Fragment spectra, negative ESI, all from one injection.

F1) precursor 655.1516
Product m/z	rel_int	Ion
57.034	117	C3H5O-
59.014	47	C2H3O2-
71.014	62	C3H3O2-
85.030	999	C4H5O2-
111.009	103	C5H3O3-
121.030	180	C7H5O2-
123.009	62
129.019	246	C5H5O4-
133.066	50	C9H9O-
138.032	79
161.061	45	C10H9O2-
173.009	116	C6H5O6-
182.022	108	C8H6O5-•
189.056	81	C11H9O3-
197.045	222	C9H9O5-
251.056	72	C12H11O6-
295.046	76
359.098	80	C15H19O10-
-> Likely formula C28H32O18 ([M-H]-, ion C28H31O18-). CE 27.5.

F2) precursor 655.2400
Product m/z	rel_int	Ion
59.014	162	C2H3O2-
61.988	108
71.014	66	C3H3O2-
85.029	54	C4H5O2-
99.009	138	C4H3O3-
99.045	50	C5H7O2-
111.045	49	C6H7O2-
121.030	999	C7H5O2-
123.045	36
135.045	31
147.045	31
149.061	28
193.050	40	C10H9O4-
194.058	33
209.119	31
473.181	37
491.192	188	C25H31O10-
623.213	103	C33H35O12- (loss of CH4O)
-> Ion formula C34H39O13-; adduct and structure open. CE 27.5.

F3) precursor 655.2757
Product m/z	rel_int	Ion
59.014	295	C2H3O2-
61.988	64
99.045	551	C5H7O2-
211.133	36
401.233	59
427.212	52
473.256	41	C27H37O7-
483.276	47	C29H39O6-
509.254	177
527.265	222	C30H39O8-
551.265	88	C32H39O8-
569.275	999	C32H41O9- (loss of C3H2O3)
570.279	128
593.277	62	C34H41O9- (loss of CH2O3)
611.286	218
613.265	44
637.267	52	C35H41O11- (loss of H2O)
655.270	71
-> Likely formula C35H44O12 ([M-H]-, ion C35H43O12-). CE 27.5.

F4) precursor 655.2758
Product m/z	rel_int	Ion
59.014	337	C2H3O2-
61.988	186
99.045	451	C5H7O2-
121.030	58	C7H5O2-
207.103	48	C12H15O3-
209.118	49	C12H17O3-
211.134	72	C12H19O3-
401.234	59	C24H33O5-
427.213	49	C25H31O6-
483.275	49
509.254	135	C30H37O7-
527.265	227	C30H39O8-
551.265	90	C32H39O8-
569.275	999	C32H41O9- (loss of C3H2O3)
570.279	108
593.275	77	C34H41O9- (loss of CH2O3)
611.286	169	C34H43O10- (loss of CO2)
655.270	203	C35H43O12- (precursor)
-> Ion formula C35H43O12-; adduct and structure open. CE 27.5.

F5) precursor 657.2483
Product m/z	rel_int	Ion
59.014	999	C2H3O2-
61.988	71
71.014	25
83.050	39
85.029	26
87.045	52	C4H7O2-
88.988	51	C2HO4-
99.045	447	C5H7O2-
109.065	28
121.030	433	C7H5O2-
122.033	31
209.118	79
211.134	103
491.190	26
527.265	62	C29H34F3N4O2-
553.280	36
603.258	62	C32H36FN6O3S- (loss of F2O)
625.264	119
-> Ion C32H36F3N6O4S-; neutral C32H37F3N6O4S, RDBE 16; structure open. CE 27.5.

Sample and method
Study organism: Melia azedarach
Acquired on: Q Exactive
Study: Reference metabolome of Melia azedarach, several tissues, redundant spectra removed
